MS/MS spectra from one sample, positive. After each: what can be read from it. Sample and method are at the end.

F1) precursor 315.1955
'81.0700' '4'; '93.0698' '6' <C7H9+>; '95.0855' '8' <C7H11+>; '105.0699' '6' <C8H9+>; '107.0491' '100' <C7H7O+>; '107.0854' '8' <C8H11+>; '109.1011' '17' <C8H13+>; '119.0855' '4'; '121.0647' '3'; '121.1012' '4' <C9H13+>; '133.0647' '62' <C9H9O+>; '135.1167' '19' <C10H15+>; '145.1012' '3'; '159.1168' '7' <C12H15+>; '173.1323' '5' <C13H17+>; '191.1066' '3'; '241.1950' '9' <C18H25+>; '251.1794' '9' <C19H23+>; '269.1898' '24' <C19H25O+>; '287.2003' '5' <C19H27O2+>; '297.1846' '11' <C20H25O2+>; '315.1954' '53' <C20H27O3+ precursor>
Result: Ion formula C20H27O3+; adduct and structure open. tR 3.4 min.

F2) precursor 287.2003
'81.0700' '9' <C6H9+>; '91.0543' '5' <C7H7+>; '93.0699' '11' <C7H9+>; '95.0855' '13' <C7H11+>; '105.0698' '9' <C8H9+>; '107.0855' '7' <C8H11+>; '109.1012' '7' <C8H13+>; '119.0855' '9' <C9H11+>; '121.1013' '6' <C9H13+>; '131.0855' '6' <C10H11+>; '133.1011' '10' <C10H13+>; '145.1011' '7' <C11H13+>; '147.1167' '7' <C11H15+>; '149.1325' '5' <C11H17+>; '159.1167' '11' <C12H15+>; '161.0960' '6' <C11H13O+>; '179.1065' '6' <C11H15O2+>; '185.1325' '5' <C14H17+>; '241.1951' '22' <C18H25+>; '251.1795' '7' <C19H23+>; '269.1898' '22' <C19H25O+>; '287.2006' '100' <C19H27O2+ precursor>
Result: Ion formula C19H27O2+; adduct and structure open. tR 3.4 min.

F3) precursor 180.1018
'82.0653' '2'; '93.0699' '3'; '99.0441' '23' <C5H7O2+>; '106.0652' '5' <C7H8N+>; '117.0699' '4'; '120.0808' '10' <C8H10N+>; '121.0885' '4'; '134.0964' '100' <C9H12N+>; '147.0679' '4'; '162.0913' '76' <C10H12NO+>; '171.0654' '2'; '180.1018' '79' <C10H14NO2+ precursor>
Result: Ion formula C10H14NO2+; adduct and structure open. tR 3.5 min.

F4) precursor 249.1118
'129.0698' '10' <C10H9+>; '131.0855' '17' <C10H11+>; '141.0697' '4' <C11H9+>; '143.0855' '4' <C11H11+>; '144.0570' '3' <C10H8O+•>; '145.0648' '4' <C10H9O+>; '157.0648' '7' <C11H9O+>; '159.0804' '30' <C11H11O+>; '161.0960' '9' <C11H13O+>; '170.0725' '4' <C12H10O+•>; '171.0803' '6' <C12H11O+>; '173.0597' '3' <C11H9O2+>; '187.0753' '24' <C12H11O2+>; '189.0909' '12' <C12H13O2+>; '199.0751' '3' <C13H11O2+>; '203.0700' '4' <C12H11O3+>; '204.0780' '13' <C12H12O3+•>; '216.0781' '4' <C13H12O3+•>; '221.1173' '3' <C13H17O3+>; '231.1015' '8' <C14H15O3+>; '240.1959' '6'; '249.1121' '100' <C14H17O4+ precursor>
Result: Ion formula C14H17O4+; adduct and structure open. tR 3.5 min.

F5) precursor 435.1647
'107.0491' '18' <C7H7O+>; '127.0389' '5' <C6H7O3+>; '139.0509' '7'; '145.0645' '5' <C10H9O+>; '159.0804' '5' <C11H11O+>; '167.0703' '62' <C9H11O3+>; '173.0599' '5' <C11H9O2+>; '181.0494' '100' <C9H9O4+>; '187.0751' '10' <C12H11O2+>; '189.0544' '5' <C11H9O3+>; '201.0544' '9' <C12H9O3+>; '205.0858' '6' <C12H13O3+>; '218.0577' '5'; '219.1018' '6' <C13H15O3+>; '221.0807' '12' <C12H13O4+>; '233.0808' '85' <C13H13O4+>; '235.0958' '4' <C13H15O4+>; '245.0814' '5' <C14H13O4+>; '251.0913' '6' <C13H15O5+>; '263.0916' '12' <C14H15O5+>; '387.1434' '6' <C21H23O7+>; '417.1542' '27' <C22H25O8+>
Result: C22H27O9+; most likely C22H26O9 as [M+H]+. No structure assigned. Class: Furanoid lignans. tR 3.5 min.
Possible structures for C22H26O9 [M+H]+ (probability): Ciwujiatone, COc1cc(C(=O)C2COC(c3cc(OC)c(O)c(OC)c3)C2CO)cc(OC)c1O: 45% | COc1cc(C2OCC3C2COC3(O)c2cc(OC)c(O)c(OC)c2)cc(OC)c1O (in silico): 3% | not listed: 52%

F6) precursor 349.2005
'81.0701' '10' <C6H9+>; '91.0541' '9' <C7H7+>; '93.0699' '14' <C7H9+>; '95.0854' '16' <C7H11+>; '107.0853' '11' <C8H11+>; '109.1012' '12' <C8H13+>; '119.0854' '21' <C9H11+>; '123.1167' '23' <C9H15+>; '133.1010' '13' <C10H13+>; '137.0961' '12' <C9H13O+>; '159.1167' '10' <C12H15+>; '195.1014' '18' <C11H15O3+>; '207.1007' '12' <C12H15O3+>; '209.1324' '11'; '239.1792' '12' <C18H23+>; '257.1898' '10' <C18H25O+>; '267.1741' '25' <C19H23O+>; '285.1845' '48' <C19H25O2+>; '303.1956' '15' <C19H27O3+>; '313.1793' '16' <C20H25O3+>; '331.1901' '39' <C20H27O4+>; '349.2001' '100' <C20H29O5+ precursor>
Result: Ion formula C20H29O5+; adduct and structure open. tR 3.5 min.
Possible structures for C20H28O5 [M+H]+ (probability): Gibberellin A14, C=C1CC23CC1CCC2C1(C)CCC(O)C(C)(C(=O)O)C1C3C(=O)O: 6% | CC1C(=O)C23CC1CCC2C12COC(O)C1C(C)(C)CCC2OC3=O: 5% | CC1C(=O)C23CC1CCC2C1(CCCC2(C)COC(O)C21)COC3=O: 3% | not listed: 86%

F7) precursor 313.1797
'69.0338' '7' <C4H5O+>; '81.0335' '13' <C5H5O+>; '81.0699' '6' <C6H9+>; '84.0808' '6'; '95.0852' '6' <C7H11+>; '105.0696' '7' <C8H9+>; '107.0491' '13' <C7H7O+>; '109.0283' '7' <C6H5O2+>; '109.1012' '7' <C8H13+>; '125.0595' '6' <C7H9O2+>; '151.0390' '100' <C8H7O3+>; '159.1167' '6' <C12H15+>; '169.0495' '7'; '249.0912' '8'; '249.1625' '6'; '267.1019' '6'; '267.1737' '42' <C19H23O+>; '277.0857' '13'; '285.1844' '13' <C19H25O2+>; '295.0938' '20'; '295.1671' '7'; '313.1794' '47' <C20H25O3+ precursor>
Result: Ion formula C20H25O3+; adduct and structure open. tR 3.5 min.

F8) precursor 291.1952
'57.0340' '11' <C3H5O+>; '81.0700' '20' <C6H9+>; '93.0699' '18' <C7H9+>; '95.0855' '14' <C7H11+>; '105.0698' '17' <C8H9+>; '107.0855' '18' <C8H11+>; '109.0648' '23' <C7H9O+>; '119.0854' '15' <C9H11+>; '121.0646' '16' <C8H9O+>; '121.1011' '12' <C9H13+>; '123.0803' '16' <C8H11O+>; '131.0853' '17' <C10H11+>; '135.0804' '31' <C9H11O+>; '145.1012' '21' <C11H13+>; '149.0960' '29' <C10H13O+>; '157.1012' '11' <C12H13+>; '161.0959' '12' <C11H13O+>; '163.1117' '26' <C11H15O+>; '166.0860' '27'; '205.1222' '20' <C13H17O2+>; '273.1844' '38' <C18H25O2+>; '291.1967' '100' <C18H27O3+ precursor>
Result: Ion formula C18H27O3+; adduct and structure open. tR 3.5 min.

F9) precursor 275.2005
'71.0495' '17' <C4H7O+>; '81.0700' '15' <C6H9+>; '84.0807' '13'; '93.0699' '21' <C7H9+>; '95.0856' '17' <C7H11+>; '99.0440' '15' <C5H7O2+>; '105.0699' '26' <C8H9+>; '107.0856' '19' <C8H11+>; '109.1011' '15' <C8H13+>; '119.0856' '24' <C9H11+>; '123.0802' '14' <C8H11O+>; '133.1011' '22' <C10H13+>; '135.0802' '28' <C9H11O+>; '145.1013' '27' <C11H13+>; '147.1167' '42' <C11H15+>; '159.1169' '22' <C12H15+>; '171.1169' '40' <C13H15+>; '189.1274' '36' <C13H17O+>; '199.1481' '17' <C15H19+>; '217.1586' '20' <C15H21O+>; '257.1896' '29' <C18H25O+>; '275.2006' '100' <C18H27O2+ precursor>
Result: Precursor ion composition C18H27O2+; no structure assigned. tR 3.5 min.

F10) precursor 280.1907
'70.0653' '2' <C4H8N+>; '81.0701' '2' <C6H9+>; '84.0804' '3' <C5H10N+>; '86.0964' '2' <C5H12N+>; '91.0539' '2' <C7H7+>; '107.0489' '2' <C7H7O+>; '120.0804' '2' <C8H10N+>; '121.0649' '2' <C8H9O+>; '122.0958' '2' <C8H12N+>; '137.1070' '2'; '150.0905' '2' <C9H12NO+>; '153.0417' '2'; '166.0858' '4' <C9H12NO2+>; '212.0778' '2'; '224.0794' '2'; '234.1850' '5' <C15H24NO+>; '238.0943' '5'; '247.8310' '2'; '252.1093' '2'; '262.1434' '4'; '262.1798' '37' <C16H24NO2+>; '280.1902' '100' <C16H26NO3+ precursor>
Result: C16H26NO3+; most likely C16H25NO3 as [M+H]+. No structure assigned. tR 3.5 min.
Possible structures for C16H25NO3 [M+H]+ (probability): CC1CC(O)C2(CCCN3CCCC32)C2CC(=O)OC12: 20% | CC1CC2(O)C(O)C(=O)C3CCCN4CCCC2C34C1: 6% | CC(C)C1C2C(=O)OC1C1(O)N(C)CC3CCC2C31C: 6% | not listed: 68%

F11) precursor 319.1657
'84.0809' '4'; '105.0699' '3'; '124.0757' '5' <C7H10NO+>; '132.0808' '2'; '134.0599' '2'; '148.0756' '93' <C9H10NO+>; '149.0841' '3'; '166.0862' '100' <C9H12NO2+>; '176.0710' '5' <C10H10NO2+>; '194.0811' '55' <C10H12NO3+>; '231.1499' '4' <C14H19N2O+>; '256.0963' '4'; '259.1445' '4' <C15H19N2O2+>; '273.1598' '22' <C16H21N2O2+>; '283.1429' '2'; '291.1702' '5' <C16H23N2O3+>; '301.1541' '11' <C17H21N2O3+>; '302.1014' '2'
Result: C17H23N2O4+; most likely C17H22N2O4 as [M+H]+. No structure assigned. tR 3.5 min.

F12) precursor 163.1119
'67.0545' '2'; '69.0338' '2'; '79.0544' '4' <C6H7+>; '81.0700' '4' <C6H9+>; '91.0542' '5' <C7H7+>; '93.0699' '8' <C7H9+>; '95.0491' '4' <C6H7O+>; '103.0541' '3'; '105.0335' '100' <C7H5O+>; '105.0696' '3'; '107.0854' '8' <C8H11+>; '117.0699' '3'; '119.0855' '3'; '121.0648' '3'; '121.1012' '5' <C9H13+>; '128.0706' '3'; '131.0490' '7'; '135.0804' '5' <C9H11O+>; '135.1167' '5' <C10H15+>; '145.1012' '7' <C11H13+>; '163.1116' '24' <C11H15O+ precursor>
Result: Ion formula C11H15O+; adduct and structure open. tR 3.6 min.

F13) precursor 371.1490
'84.0809' '6'; '86.0967' '7'; '107.0493' '8' <C7H7O+>; '119.0856' '4' <C9H11+>; '123.0440' '4' <C7H7O2+>; '131.0492' '8' <C9H7O+>; '161.0600' '7' <C10H9O2+>; '167.0702' '100' <C9H11O3+>; '175.0754' '49' <C11H11O2+>; '187.0758' '12' <C12H11O2+>; '191.0701' '43' <C11H11O3+>; '199.0748' '11' <C13H11O2+>; '219.0642' '8' <C12H11O4+>; '233.0963' '4' <C17H13O+>; '249.0904' '5' <C17H13O2+>; '281.1170' '5' <C18H17O3+>; '289.0859' '5' <C19H13O3+>; '307.0961' '9' <C19H15O4+>; '321.1110' '8' <C20H17O4+>; '339.1237' '10' <C20H19O5+>; '353.1382' '5' <C21H21O5+>; '371.1486' '8' <C21H23O6+ precursor>
Result: Tentative composition C21H23O6+. tR 3.6 min.

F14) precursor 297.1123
'103.0542' '7' <C8H7+>; '105.0699' '8' <C8H9+>; '107.0491' '40' <C7H7O+>; '117.0697' '8' <C9H9+>; '123.0439' '11' <C7H7O2+>; '131.0491' '62' <C9H7O+>; '132.0569' '32' <C9H8O+•>; '133.0647' '100' <C9H9O+>; '147.0802' '11' <C10H11O+>; '149.0597' '24' <C9H9O2+>; '161.0960' '21' <C11H13O+>; '162.1038' '11'; '165.0547' '9' <C9H9O3+>; '199.0752' '16' <C13H11O2+>; '211.0753' '60' <C14H11O2+>; '223.0754' '20' <C15H11O2+>; '225.0909' '20' <C15H13O2+>; '237.0910' '33' <C16H13O2+>; '241.0858' '45' <C15H13O3+>; '279.1042' '10'; '279.1373' '54'; '297.1139' '24' <C18H17O4+ precursor>
Result: Ion formula C18H17O4+; adduct and structure open. tR 3.6 min.

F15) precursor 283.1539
'55.0546' '6' <C4H7+>; '57.0339' '9' <C3H5O+>; '67.0546' '7' <C5H7+>; '79.0543' '11' <C6H7+>; '81.0700' '11' <C6H9+>; '83.0857' '7' <C6H11+>; '93.0699' '23' <C7H9+>; '95.0855' '28' <C7H11+>; '99.0440' '12' <C5H7O2+>; '107.0490' '24' <C7H7O+>; '107.0854' '20' <C8H11+>; '119.0855' '12' <C9H11+>; '121.0647' '7' <C8H9O+>; '121.1012' '15' <C9H13+>; '135.1167' '62' <C10H15+>; '145.1011' '35' <C11H13+>; '163.1117' '95' <C11H15O+>; '173.0962' '7' <C12H13O+>; '181.1219' '17' <C11H17O2+>; '227.1277' '100' <C12H19O4+>; '265.1425' '8' <C15H21O4+>; '283.1529' '34' <C15H23O5+ precursor>
Result: Ion formula C15H23O5+; adduct and structure open. tR 3.7 min.

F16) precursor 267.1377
'107.0490' '100' <C7H7O+>; '121.0647' '9' <C8H9O+>; '133.0646' '33' <C9H9O+>; '135.0803' '3'; '145.0646' '3'; '147.0803' '19' <C10H11O+>; '159.0803' '15' <C11H11O+>; '173.0959' '6' <C12H13O+>; '267.1373' '23' <C18H19O2+ precursor>
Result: Ion formula C18H19O2+; adduct and structure open. tR 3.7 min.

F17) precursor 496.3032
'60.0812' '3'; '86.0965' '12' <C5H12N+>; '104.1070' '11' <C5H14NO+>; '124.9997' '4' <C2H6O4P+>; '184.0733' '100' <C5H15NO4P+>; '266.1519' '3'; '478.2936' '3'
Result: [M+H]+ of PC 15:0, C23H46NO8P. tR 3.7 min.

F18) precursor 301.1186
'84.0809' '3'; '168.0055' '2'; '168.0806' '2'; '178.0649' '2'; '186.0155' '4'; '195.0916' '43' <C13H11N2+>; '196.0756' '6' <C13H10NO+>; '210.0925' '2'; '227.0829' '5'; '227.1180' '10' <C14H15N2O+>; '240.0890' '3'; '241.0976' '12' <C14H13N2O2+>; '255.1128' '57' <C15H15N2O2+>; '259.1075' '17' <C14H15N2O3+>; '283.1075' '4' <C16H15N2O3+>; '287.1026' '100' <C15H15N2O4+>; '301.1159' '14' <C16H17N2O4+ precursor>
Result: C16H17N2O4+; most likely C16H16N2O4 as [M+H]+. No structure assigned. tR 3.8 min.
Possible structures for C16H16N2O4 [M+H]+ (probability): COC(=O)c1ccc(NC(Cc2ccccc2)C(=O)O)cn1 (in silico): 16% | not listed: 84%

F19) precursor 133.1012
'55.0547' '1'; '79.0544' '2' <C6H7+>; '91.0543' '10' <C7H7+>; '93.0699' '2' <C7H9+>; '103.0541' '1'; '105.0699' '38' <C8H9+>; '115.0543' '2'; '117.0698' '1'; '118.0776' '2'; '131.0855' '4'; '133.1011' '100' <C10H13+ precursor>
Result: Ion formula C10H13+; adduct and structure open. Possibly formed in the source. tR 3.8 min.

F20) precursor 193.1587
'81.0700' '14' <C6H9+>; '83.0493' '16' <C5H7O+>; '93.0699' '11' <C7H9+>; '95.0855' '24' <C7H11+>; '105.0699' '23' <C8H9+>; '107.0855' '29' <C8H11+>; '109.0647' '12' <C7H9O+>; '109.1011' '33' <C8H13+>; '119.0855' '23' <C9H11+>; '121.1011' '14' <C9H13+>; '123.0804' '25' <C8H11O+>; '133.0648' '12'; '133.1011' '36' <C10H13+>; '135.0804' '19' <C9H11O+>; '135.1167' '35' <C10H15+>; '137.0961' '17' <C9H13O+>; '147.1166' '15' <C11H15+>; '151.1118' '13' <C10H15O+>; '161.0597' '12'; '175.1120' '10'; '175.1480' '34' <C13H19+>; '193.1585' '100' <C13H21O+ precursor>
Result: C13H21O+; most likely C13H20O as [M+H]+. No structure assigned. tR 3.8 min.

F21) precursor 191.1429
'91.0540' '8' <C7H7+>; '93.0699' '10' <C7H9+>; '105.0698' '20' <C8H9+>; '107.0855' '18' <C8H11+>; '109.0648' '9' <C7H9O+>; '109.1011' '22' <C8H13+>; '119.0854' '9' <C9H11+>; '121.1011' '13' <C9H13+>; '131.0493' '7'; '131.0854' '37' <C10H11+>; '133.1011' '100' <C10H13+>; '135.0804' '31' <C9H11O+>; '145.1010' '24' <C11H13+>; '147.1168' '11' <C11H15+>; '149.0960' '15' <C10H13O+>; '149.1325' '16' <C11H17+>; '163.0755' '7'; '163.1120' '7' <C11H15O+>; '173.0957' '10'; '173.1324' '50' <C13H17+>; '176.0428' '7'; '191.1429' '86' <C13H19O+ precursor>
Result: Ion formula C13H19O+; adduct and structure open. tR 3.8 min.

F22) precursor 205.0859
'103.0541' '3' <C8H7+>; '115.0541' '14' <C9H7+>; '117.0698' '45' <C9H9+>; '145.0647' '100' <C10H9O+>; '155.0602' '13'; '161.0596' '6' <C10H9O2+>; '173.0596' '83' <C11H9O2+>; '190.0622' '10'; '205.0857' '19' <C12H13O3+ precursor>
Result: Level 3: related to the [M+H-H2O]+ ion of Sinapyl alcohol, COc1cc(C=CCO)cc(OC)c1O, with +C (+12.0000 Da). (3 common, 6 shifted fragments) Ion formula C12H13O3+. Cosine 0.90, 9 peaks. tR 3.8 min.

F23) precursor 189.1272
'91.0543' '2' <C7H7+>; '105.0699' '3' <C8H9+>; '107.0491' '5' <C7H7O+>; '107.0855' '1' <C8H11+>; '119.0855' '4' <C9H11+>; '121.0647' '10' <C8H9O+>; '129.0702' '2' <C10H9+>; '131.0857' '2' <C10H11+>; '133.0647' '16' <C9H9O+>; '133.1011' '2' <C10H13+>; '143.0854' '2' <C11H11+>; '145.1012' '1' <C11H13+>; '147.0439' '2'; '147.0803' '21' <C10H11O+>; '147.1168' '3' <C11H15+>; '160.0516' '2'; '161.0963' '3' <C11H13O+>; '161.1324' '2' <C12H17+>; '171.1170' '4' <C13H15+>; '174.1036' '2' <C12H14O+•>; '175.0387' '3'; '189.1272' '100' <C13H17O+ precursor>
Result: Ion formula C13H17O+; adduct and structure open. tR 3.8 min.

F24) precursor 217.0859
'128.0620' '3'; '156.0569' '39' <C11H8O+•>; '157.1008' '1'; '173.0596' '2' <C11H9O2+>; '174.0675' '2'; '184.0518' '9' <C12H8O2+•>; '186.0677' '1'; '202.0622' '22' <C12H10O3+•>; '217.0859' '100' <C13H13O3+ precursor>
Result: Ion formula C13H13O3+; adduct and structure open. tR 3.8 min.

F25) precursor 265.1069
'81.0337' '7' <C5H5O+>; '81.0700' '5' <C6H9+>; '95.0856' '5' <C7H11+>; '117.0698' '17' <C9H9+>; '119.0853' '5' <C9H11+>; '121.1010' '5' <C9H13+>; '131.0855' '6' <C10H11+>; '137.0959' '5' <C9H13O+>; '145.0647' '51' <C10H9O+>; '159.0803' '10' <C11H11O+>; '167.0702' '9' <C9H11O3+>; '173.0597' '100' <C11H9O2+>; '175.0747' '6' <C11H11O2+>; '187.0751' '11' <C12H11O2+>; '190.0622' '29' <C11H10O3+•>; '203.0701' '16' <C12H11O3+>; '205.0858' '69' <C12H13O3+>; '217.0859' '42' <C13H13O3+>; '219.1013' '6' <C13H15O3+>; '219.1494' '5'; '247.0952' '8'; '265.1060' '6' <C14H17O5+ precursor>
Result: Ion formula C14H17O5+; adduct and structure open. tR 3.9 min.

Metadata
Source given for the study: environmental samples
Acquired on: Q Exactive
Preparation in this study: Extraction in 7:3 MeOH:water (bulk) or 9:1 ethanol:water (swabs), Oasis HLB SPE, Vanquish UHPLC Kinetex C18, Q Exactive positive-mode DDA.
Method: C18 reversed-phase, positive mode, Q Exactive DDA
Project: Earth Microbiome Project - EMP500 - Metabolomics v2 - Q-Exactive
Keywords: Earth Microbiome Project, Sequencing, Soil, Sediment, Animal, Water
